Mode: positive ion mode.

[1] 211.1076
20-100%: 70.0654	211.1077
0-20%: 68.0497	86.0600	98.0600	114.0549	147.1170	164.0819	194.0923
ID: C10H15N2O3+; most likely C10H14N2O3 as [M+H]+. No structure assigned. Likely class: Carboxylic acids and derivatives. Retention 0.1 min.
Structure candidates for C10H14N2O3 [M+H]+, most likely first: 38% Cyclic-Pro-hyp, O=C1C2CC(O)CN2C(=O)C2CCCN12 | 62% not listed
Peak formulas, by exact mass: 211.1077 C10H15N2O3+ (precursor) | 114.0549 C5H8NO2+ (loss of C5H7NO) | 98.0600 C5H8NO+ (loss of C5H7NO2) | 86.0600 C4H8NO+ (loss of C6H7NO2) | 70.0654 C4H8N+ (loss of C6H7NO3) | 68.0497 C4H6N+ (loss of C6H9NO3)

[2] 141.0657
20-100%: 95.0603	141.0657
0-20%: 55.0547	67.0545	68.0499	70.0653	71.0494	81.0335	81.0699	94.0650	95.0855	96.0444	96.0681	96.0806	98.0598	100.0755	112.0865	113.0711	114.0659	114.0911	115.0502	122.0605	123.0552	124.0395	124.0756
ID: C6H9N2O2+; most likely C6H8N2O2 as [M+H]+. No structure assigned. Retention 0.1 min.
Peak formulas, by exact mass: 141.0657 C6H9N2O2+ (precursor) | 123.0552 C6H7N2O+ (loss of H2O) | 98.0598 C5H8NO+ (loss of HNCO) | 95.0603 C5H7N2+ (loss of CH2O2) | 71.0494 C4H7O+ (loss of C2H2N2O) | 68.0499 C4H6N+ (loss of C2H3NO2) | 67.0545 C5H7+ (loss of CH2N2O2)

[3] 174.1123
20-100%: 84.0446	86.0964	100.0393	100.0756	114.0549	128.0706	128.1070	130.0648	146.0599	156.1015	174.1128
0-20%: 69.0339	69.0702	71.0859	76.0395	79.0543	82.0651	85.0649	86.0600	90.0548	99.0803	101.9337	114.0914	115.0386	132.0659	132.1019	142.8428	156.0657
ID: C8H16NO3+; most likely C8H15NO3 as [M+H]+. No structure assigned. Retention 0.1 min.
Structure candidates for C8H15NO3 [M+H]+, most likely first: 8% N-acetyl-l-leucine, CC(=O)NC(CC(C)C)C(=O)O | 3% N-Acetyl-allo-isoleucine, CCC(C)C(NC(C)=O)C(=O)O | 3% isocaproylglycine, CC(C)CCC(=O)NCC(=O)O | 86% not listed
Peak formulas, by exact mass: 174.1128 C8H16NO3+ (precursor) | 156.1015 C8H14NO2+ (loss of H2O) | 132.1019 C6H14NO2+ (loss of C2H2O) | 132.0659 C5H10NO3+ (loss of C3H6) | 128.1070 C7H14NO+ (loss of CH2O2) | 128.0706 C6H10NO2+ (loss of C2H6O) | 115.0386 C5H7O3+ (loss of C3H9N) | 114.0914 C6H12NO+ (loss of C2H4O2) | 114.0549 C5H8NO2+ (loss of C3H8O) | 100.0756 C5H10NO+ (loss of C3H6O2) | 100.0393 C4H6NO2+ (loss of C4H10O) | 99.0803 C6H11O+ (loss of C2H5NO2) | 90.0548 C3H8NO2+ (loss of C5H8O) | 86.0964 C5H12N+ (loss of C3H4O3) | 86.0600 C4H8NO+ (loss of C4H8O2) | 85.0649 C5H9O+ (loss of C3H7NO2) | 84.0446 C4H6NO+ (loss of C4H10O2) | 82.0651 C5H8N+ (loss of C3H8O3) | 79.0543 C6H7+ (loss of C2H9NO3) | 76.0395 C2H6NO2+ (loss of C6H10O) | 71.0859 C5H11+ (loss of C3H5NO3) | 69.0702 C5H9+ (loss of C3H7NO3) | 69.0339 C4H5O+ (loss of C4H11NO2)

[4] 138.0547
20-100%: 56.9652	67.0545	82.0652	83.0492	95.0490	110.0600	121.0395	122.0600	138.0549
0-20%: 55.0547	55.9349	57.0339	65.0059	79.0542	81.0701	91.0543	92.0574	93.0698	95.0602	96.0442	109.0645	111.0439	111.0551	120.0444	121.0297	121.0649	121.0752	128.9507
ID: Composition C7H8NO2+; not identified further. Retention 0.6 min.
Peak formulas, by exact mass: 138.0549 C7H8NO2+ (precursor) | 120.0444 C7H6NO+ (loss of H2O) | 111.0439 C6H7O2+ (loss of HCN) | 110.0600 C6H8NO+ (loss of CO) | 96.0442 C5H6NO+ (loss of C2H2O) | 95.0490 C6H7O+ (loss of HNCO) | 83.0492 C5H7O+ (loss of C2HNO) | 82.0652 C5H8N+ (loss of C2O2) | 79.0542 C6H7+ (loss of CHNO2) | 67.0545 C5H7+ (loss of C2HNO2) | 57.0339 C3H5O+ (loss of C4H3NO) | 55.0547 C4H7+ (loss of C3HNO2)

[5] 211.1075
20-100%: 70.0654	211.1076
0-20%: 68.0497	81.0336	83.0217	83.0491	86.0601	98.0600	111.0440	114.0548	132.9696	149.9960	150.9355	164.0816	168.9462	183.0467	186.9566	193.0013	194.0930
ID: C10H15N2O3+; most likely C10H14N2O3 as [M+H]+. No structure assigned. Likely class: Carboxylic acids and derivatives. Retention 0.8 min.
Structure candidates for C10H14N2O3 [M+H]+, most likely first: 37% Cyclic-Pro-hyp, O=C1C2CC(O)CN2C(=O)C2CCCN12 | 63% not listed
Peak formulas, by exact mass: 211.1076 C10H15N2O3+ (precursor) | 114.0548 C5H8NO2+ (loss of C5H7NO) | 111.0440 C6H7O2+ (loss of C4H8N2O) | 98.0600 C5H8NO+ (loss of C5H7NO2) | 86.0601 C4H8NO+ (loss of C6H7NO2) | 70.0654 C4H8N+ (loss of C6H7NO3)

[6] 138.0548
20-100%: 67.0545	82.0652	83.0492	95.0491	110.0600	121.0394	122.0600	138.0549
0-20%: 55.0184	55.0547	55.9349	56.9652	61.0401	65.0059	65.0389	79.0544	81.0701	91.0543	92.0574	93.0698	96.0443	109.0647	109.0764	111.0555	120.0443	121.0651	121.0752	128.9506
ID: Composition C7H8NO2+; not identified further. Retention 0.9 min.
Peak formulas, by exact mass: 138.0549 C7H8NO2+ (precursor) | 120.0443 C7H6NO+ (loss of H2O) | 110.0600 C6H8NO+ (loss of CO) | 96.0443 C5H6NO+ (loss of C2H2O) | 95.0491 C6H7O+ (loss of HNCO) | 83.0492 C5H7O+ (loss of C2HNO) | 82.0652 C5H8N+ (loss of C2O2) | 79.0544 C6H7+ (loss of CHNO2) | 67.0545 C5H7+ (loss of C2HNO2) | 65.0389 C5H5+ (loss of C2H3NO2) | 55.0547 C4H7+ (loss of C3HNO2) | 55.0184 C3H3O+ (loss of C4H5NO)

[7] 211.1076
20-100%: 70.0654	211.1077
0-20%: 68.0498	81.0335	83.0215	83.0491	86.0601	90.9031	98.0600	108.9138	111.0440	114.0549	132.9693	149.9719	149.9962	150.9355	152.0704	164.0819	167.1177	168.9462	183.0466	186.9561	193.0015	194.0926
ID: C10H15N2O3+; most likely C10H14N2O3 as [M+H]+. No structure assigned. Retention 1.1 min.
Structure candidates for C10H14N2O3 [M+H]+, most likely first: 37% Cyclic-Pro-hyp, O=C1C2CC(O)CN2C(=O)C2CCCN12 | 63% not listed
Peak formulas, by exact mass: 211.1077 C10H15N2O3+ (precursor) | 114.0549 C5H8NO2+ (loss of C5H7NO) | 111.0440 C6H7O2+ (loss of C4H8N2O) | 98.0600 C5H8NO+ (loss of C5H7NO2) | 86.0601 C4H8NO+ (loss of C6H7NO2) | 70.0654 C4H8N+ (loss of C6H7NO3)

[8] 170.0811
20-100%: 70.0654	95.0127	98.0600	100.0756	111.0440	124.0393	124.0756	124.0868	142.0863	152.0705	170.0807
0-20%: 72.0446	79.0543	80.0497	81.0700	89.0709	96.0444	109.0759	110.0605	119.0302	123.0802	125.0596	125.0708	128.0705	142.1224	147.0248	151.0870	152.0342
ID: Composition C8H12NO3+; not identified further. Retention 1.4 min.
Peak formulas, by exact mass: 170.0807 C8H12NO3+ (precursor) | 152.0705 C8H10NO2+ (loss of H2O) | 142.0863 C7H12NO2+ (loss of CO) | 128.0705 C6H10NO2+ (loss of C2H2O) | 125.0596 C7H9O2+ (loss of CH3NO) | 124.0756 C7H10NO+ (loss of CH2O2) | 124.0393 C6H6NO2+ (loss of C2H6O) | 111.0440 C6H7O2+ (loss of C2H5NO) | 110.0605 C6H8NO+ (loss of C2H4O2) | 100.0756 C5H10NO+ (loss of C3H2O2) | 98.0600 C5H8NO+ (loss of C3H4O2) | 96.0444 C5H6NO+ (loss of C3H6O2) | 95.0127 C5H3O2+ (loss of C3H9NO) | 81.0700 C6H9+ (loss of C2H3NO3) | 80.0497 C5H6N+ (loss of C3H6O3) | 79.0543 C6H7+ (loss of C2H5NO3) | 72.0446 C3H6NO+ (loss of C5H6O2) | 70.0654 C4H8N+ (loss of C4H4O3)

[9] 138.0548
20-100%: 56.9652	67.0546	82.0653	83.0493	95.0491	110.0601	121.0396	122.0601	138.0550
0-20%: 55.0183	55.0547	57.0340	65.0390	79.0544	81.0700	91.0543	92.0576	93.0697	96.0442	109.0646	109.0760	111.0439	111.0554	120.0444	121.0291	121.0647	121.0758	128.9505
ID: Composition C7H8NO2+; not identified further. Retention 1.4 min.
Peak formulas, by exact mass: 138.0550 C7H8NO2+ (precursor) | 121.0291 C7H5O2+ (loss of NH3) | 120.0444 C7H6NO+ (loss of H2O) | 111.0439 C6H7O2+ (loss of HCN) | 110.0601 C6H8NO+ (loss of CO) | 96.0442 C5H6NO+ (loss of C2H2O) | 95.0491 C6H7O+ (loss of HNCO) | 83.0493 C5H7O+ (loss of C2HNO) | 82.0653 C5H8N+ (loss of C2O2) | 79.0544 C6H7+ (loss of CHNO2) | 67.0546 C5H7+ (loss of C2HNO2) | 65.0390 C5H5+ (loss of C2H3NO2) | 57.0340 C3H5O+ (loss of C4H3NO) | 55.0547 C4H7+ (loss of C3HNO2) | 55.0183 C3H3O+ (loss of C4H5NO)

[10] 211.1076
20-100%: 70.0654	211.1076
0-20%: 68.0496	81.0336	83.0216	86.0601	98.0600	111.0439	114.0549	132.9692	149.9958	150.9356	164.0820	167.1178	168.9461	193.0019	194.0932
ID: C10H15N2O3+; most likely C10H14N2O3 as [M+H]+. No structure assigned. Likely class: Carboxylic acids and derivatives. Retention 1.6 min.
Structure candidates for C10H14N2O3 [M+H]+, most likely first: 38% Cyclic-Pro-hyp, O=C1C2CC(O)CN2C(=O)C2CCCN12 | 62% not listed
Peak formulas, by exact mass: 211.1076 C10H15N2O3+ (precursor) | 114.0549 C5H8NO2+ (loss of C5H7NO) | 111.0439 C6H7O2+ (loss of C4H8N2O) | 98.0600 C5H8NO+ (loss of C5H7NO2) | 86.0601 C4H8NO+ (loss of C6H7NO2) | 70.0654 C4H8N+ (loss of C6H7NO3)

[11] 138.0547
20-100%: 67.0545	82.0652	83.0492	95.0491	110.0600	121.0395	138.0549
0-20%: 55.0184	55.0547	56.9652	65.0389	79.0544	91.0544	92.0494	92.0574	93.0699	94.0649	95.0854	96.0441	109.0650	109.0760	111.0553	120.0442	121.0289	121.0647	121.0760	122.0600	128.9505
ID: Composition C7H8NO2+; not identified further. Retention 1.7 min.
Peak formulas, by exact mass: 138.0549 C7H8NO2+ (precursor) | 121.0289 C7H5O2+ (loss of NH3) | 120.0442 C7H6NO+ (loss of H2O) | 110.0600 C6H8NO+ (loss of CO) | 96.0441 C5H6NO+ (loss of C2H2O) | 95.0491 C6H7O+ (loss of HNCO) | 94.0649 C6H8N+ (loss of CO2) | 92.0494 C6H6N+ (loss of CH2O2) | 83.0492 C5H7O+ (loss of C2HNO) | 82.0652 C5H8N+ (loss of C2O2) | 79.0544 C6H7+ (loss of CHNO2) | 67.0545 C5H7+ (loss of C2HNO2) | 65.0389 C5H5+ (loss of C2H3NO2) | 55.0547 C4H7+ (loss of C3HNO2) | 55.0184 C3H3O+ (loss of C4H5NO)

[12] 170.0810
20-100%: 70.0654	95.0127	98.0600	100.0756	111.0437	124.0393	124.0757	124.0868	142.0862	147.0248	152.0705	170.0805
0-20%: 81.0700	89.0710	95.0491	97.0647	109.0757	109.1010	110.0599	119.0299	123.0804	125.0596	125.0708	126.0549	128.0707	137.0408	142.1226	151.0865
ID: Composition C8H12NO3+; not identified further. Retention 1.7 min.
Peak formulas, by exact mass: 170.0805 C8H12NO3+ (precursor) | 152.0705 C8H10NO2+ (loss of H2O) | 142.0862 C7H12NO2+ (loss of CO) | 128.0707 C6H10NO2+ (loss of C2H2O) | 126.0549 C6H8NO2+ (loss of C2H4O) | 125.0596 C7H9O2+ (loss of CH3NO) | 124.0757 C7H10NO+ (loss of CH2O2) | 124.0393 C6H6NO2+ (loss of C2H6O) | 111.0437 C6H7O2+ (loss of C2H5NO) | 110.0599 C6H8NO+ (loss of C2H4O2) | 100.0756 C5H10NO+ (loss of C3H2O2) | 98.0600 C5H8NO+ (loss of C3H4O2) | 97.0647 C6H9O+ (loss of C2H3NO2) | 95.0491 C6H7O+ (loss of C2H5NO2) | 95.0127 C5H3O2+ (loss of C3H9NO) | 81.0700 C6H9+ (loss of C2H3NO3) | 70.0654 C4H8N+ (loss of C4H4O3)

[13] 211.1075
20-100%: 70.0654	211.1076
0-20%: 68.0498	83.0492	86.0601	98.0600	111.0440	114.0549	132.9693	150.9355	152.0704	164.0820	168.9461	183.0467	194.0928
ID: C10H15N2O3+; most likely C10H14N2O3 as [M+H]+. No structure assigned. Retention 1.8 min.
Structure candidates for C10H14N2O3 [M+H]+, most likely first: 38% Cyclic-Pro-hyp, O=C1C2CC(O)CN2C(=O)C2CCCN12 | 62% not listed
Peak formulas, by exact mass: 211.1076 C10H15N2O3+ (precursor) | 114.0549 C5H8NO2+ (loss of C5H7NO) | 111.0440 C6H7O2+ (loss of C4H8N2O) | 98.0600 C5H8NO+ (loss of C5H7NO2) | 86.0601 C4H8NO+ (loss of C6H7NO2) | 70.0654 C4H8N+ (loss of C6H7NO3)

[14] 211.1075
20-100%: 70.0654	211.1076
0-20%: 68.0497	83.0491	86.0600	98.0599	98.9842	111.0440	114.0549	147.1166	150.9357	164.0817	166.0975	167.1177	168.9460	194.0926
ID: C10H15N2O3+; most likely C10H14N2O3 as [M+H]+. No structure assigned. Retention 2.1 min.
Structure candidates for C10H14N2O3 [M+H]+, most likely first: 38% Cyclic-Pro-hyp, O=C1C2CC(O)CN2C(=O)C2CCCN12 | 62% not listed
Peak formulas, by exact mass: 211.1076 C10H15N2O3+ (precursor) | 114.0549 C5H8NO2+ (loss of C5H7NO) | 111.0440 C6H7O2+ (loss of C4H8N2O) | 98.0599 C5H8NO+ (loss of C5H7NO2) | 86.0600 C4H8NO+ (loss of C6H7NO2) | 70.0654 C4H8N+ (loss of C6H7NO3)

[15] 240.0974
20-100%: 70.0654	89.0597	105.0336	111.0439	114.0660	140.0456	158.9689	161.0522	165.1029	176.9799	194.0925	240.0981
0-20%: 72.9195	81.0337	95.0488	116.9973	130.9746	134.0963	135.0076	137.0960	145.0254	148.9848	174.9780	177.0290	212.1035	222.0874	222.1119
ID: Ion formula probably C10H14N3O4+. Retention 2.1 min.
Peak formulas, by exact mass: 240.0981 C10H14N3O4+ (precursor) | 222.0874 C10H12N3O3+ (loss of H2O) | 212.1035 C9H14N3O3+ (loss of CO) | 194.0925 C9H12N3O2+ (loss of CH2O2) | 177.0290 C8H5N2O3+ (loss of C2H9NO) | 165.1029 C9H13N2O+ (loss of CHNO3) | 140.0456 C5H6N3O2+ (loss of C5H8O2) | 137.0960 C9H13O+ (loss of CHN3O3) | 134.0963 C9H12N+ (loss of CH2N2O4) | 114.0660 C4H8N3O+ (loss of C6H6O3) | 111.0439 C6H7O2+ (loss of C4H7N3O2) | 105.0336 C7H5O+ (loss of C3H9N3O3) | 95.0488 C6H7O+ (loss of C4H7N3O3) | 89.0597 C4H9O2+ (loss of C6H5N3O2) | 81.0337 C5H5O+ (loss of C5H9N3O3) | 70.0654 C4H8N+ (loss of C6H6N2O4)

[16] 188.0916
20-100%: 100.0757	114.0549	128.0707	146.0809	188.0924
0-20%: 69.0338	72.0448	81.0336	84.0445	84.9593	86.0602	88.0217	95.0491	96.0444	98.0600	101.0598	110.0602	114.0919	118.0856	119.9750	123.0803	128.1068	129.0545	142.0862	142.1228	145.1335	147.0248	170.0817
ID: C8H14NO4+; most likely C8H13NO4 as [M+H]+. No structure assigned. Retention 2.2 min.
Peak formulas, by exact mass: 188.0924 C8H14NO4+ (precursor) | 170.0817 C8H12NO3+ (loss of H2O) | 146.0809 C6H12NO3+ (loss of C2H2O) | 142.0862 C7H12NO2+ (loss of CH2O2) | 129.0545 C6H9O3+ (loss of C2H5NO) | 128.0707 C6H10NO2+ (loss of C2H4O2) | 118.0856 C5H12NO2+ (loss of C3H2O2) | 114.0919 C6H12NO+ (loss of C2H2O3) | 114.0549 C5H8NO2+ (loss of C3H6O2) | 110.0602 C6H8NO+ (loss of C2H6O3) | 101.0598 C5H9O2+ (loss of C3H5NO2) | 100.0757 C5H10NO+ (loss of C3H4O3) | 98.0600 C5H8NO+ (loss of C3H6O3) | 96.0444 C5H6NO+ (loss of C3H8O3) | 95.0491 C6H7O+ (loss of C2H7NO3) | 86.0602 C4H8NO+ (loss of C4H6O3) | 84.0445 C4H6NO+ (loss of C4H8O3) | 81.0336 C5H5O+ (loss of C3H9NO3) | 72.0448 C3H6NO+ (loss of C5H8O3) | 69.0338 C4H5O+ (loss of C4H9NO3)

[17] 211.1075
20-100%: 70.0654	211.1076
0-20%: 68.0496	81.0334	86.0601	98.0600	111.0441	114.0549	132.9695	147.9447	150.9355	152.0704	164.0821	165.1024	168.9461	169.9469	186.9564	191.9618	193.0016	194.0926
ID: C10H15N2O3+; most likely C10H14N2O3 as [M+H]+. No structure assigned. Likely class: Carboxylic acids and derivatives. Retention 2.3 min.
Structure candidates for C10H14N2O3 [M+H]+, most likely first: 37% Cyclic-Pro-hyp, O=C1C2CC(O)CN2C(=O)C2CCCN12 | 63% not listed
Peak formulas, by exact mass: 211.1076 C10H15N2O3+ (precursor) | 114.0549 C5H8NO2+ (loss of C5H7NO) | 111.0441 C6H7O2+ (loss of C4H8N2O) | 98.0600 C5H8NO+ (loss of C5H7NO2) | 86.0601 C4H8NO+ (loss of C6H7NO2) | 70.0654 C4H8N+ (loss of C6H7NO3) | 68.0496 C4H6N+ (loss of C6H9NO3)

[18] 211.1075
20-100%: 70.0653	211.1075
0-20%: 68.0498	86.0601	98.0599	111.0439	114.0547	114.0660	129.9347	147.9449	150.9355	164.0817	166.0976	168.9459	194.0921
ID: C10H15N2O3+; most likely C10H14N2O3 as [M+H]+. No structure assigned. Likely class: Carboxylic acids and derivatives. Retention 2.6 min.
Structure candidates for C10H14N2O3 [M+H]+, most likely first: 38% Cyclic-Pro-hyp, O=C1C2CC(O)CN2C(=O)C2CCCN12 | 62% not listed
Peak formulas, by exact mass: 211.1075 C10H15N2O3+ (precursor) | 114.0547 C5H8NO2+ (loss of C5H7NO) | 111.0439 C6H7O2+ (loss of C4H8N2O) | 98.0599 C5H8NO+ (loss of C5H7NO2) | 86.0601 C4H8NO+ (loss of C6H7NO2) | 70.0653 C4H8N+ (loss of C6H7NO3)

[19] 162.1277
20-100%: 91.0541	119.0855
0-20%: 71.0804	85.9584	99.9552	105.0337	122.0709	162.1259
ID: Composition C11H16N+; not identified further. Retention 2.8 min.
Peak formulas, by exact mass: 162.1259 C11H16N+ (precursor) | 119.0855 C9H11+ (loss of C2H5N) | 91.0541 C7H7+ (loss of C4H9N)

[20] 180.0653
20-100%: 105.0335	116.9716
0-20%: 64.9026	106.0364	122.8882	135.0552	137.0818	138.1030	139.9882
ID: Composition C9H10NO3+; not identified further. Retention 2.8 min.
Peak formulas, by exact mass: 105.0335 C7H5O+ (loss of C2H5NO2)

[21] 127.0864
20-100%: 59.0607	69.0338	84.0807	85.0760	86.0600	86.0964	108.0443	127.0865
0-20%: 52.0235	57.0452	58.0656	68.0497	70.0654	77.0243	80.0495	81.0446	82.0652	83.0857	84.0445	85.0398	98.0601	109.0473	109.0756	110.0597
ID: Composition C6H11N2O+; not identified further. Retention 2.9 min.
Peak formulas, by exact mass: 127.0865 C6H11N2O+ (precursor) | 110.0597 C6H8NO+ (loss of NH3) | 109.0756 C6H9N2+ (loss of H2O) | 98.0601 C5H8NO+ (loss of CH3N) | 86.0600 C4H8NO+ (loss of C2H3N) | 85.0760 C4H9N2+ (loss of C2H2O) | 85.0398 C3H5N2O+ (loss of C3H6) | 84.0807 C5H10N+ (loss of HNCO) | 84.0445 C4H6NO+ (loss of C2H5N) | 82.0652 C5H8N+ (loss of CH3NO) | 81.0446 C4H5N2+ (loss of C2H6O) | 80.0495 C5H6N+ (loss of CH5NO) | 70.0654 C4H8N+ (loss of C2H3NO) | 69.0338 C4H5O+ (loss of C2H6N2) | 68.0497 C4H6N+ (loss of C2H5NO) | 59.0607 C2H7N2+ (loss of C4H4O) | 58.0656 C3H8N+ (loss of C3H3NO) | 57.0452 C2H5N2+ (loss of C4H6O)

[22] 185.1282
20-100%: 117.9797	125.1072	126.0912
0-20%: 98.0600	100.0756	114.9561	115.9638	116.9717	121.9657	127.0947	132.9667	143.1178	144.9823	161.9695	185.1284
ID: C9H17N2O2+; most likely C9H16N2O2 as [M+H]+. No structure assigned. Retention 3.0 min.
Structure candidates for C9H16N2O2 [M+H]+, most likely first: 55% N-[3-(2-oxopyrrolidin-1-yl)propyl]acetamide, CC(=O)NCCCN1CCCC1=O | 45% not listed
Peak formulas, by exact mass: 185.1284 C9H17N2O2+ (precursor) | 143.1178 C7H15N2O+ (loss of C2H2O) | 126.0912 C7H12NO+ (loss of C2H5NO) | 125.1072 C7H13N2+ (loss of C2H4O2) | 100.0756 C5H10NO+ (loss of C4H7NO) | 98.0600 C5H8NO+ (loss of C4H9NO)

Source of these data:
Acquired on: Q Exactive
Sample metadata: method: C18 RP-UHPLC positive mode, Q Exactive; run type: blank
Data set: SEED Grants - - Urine
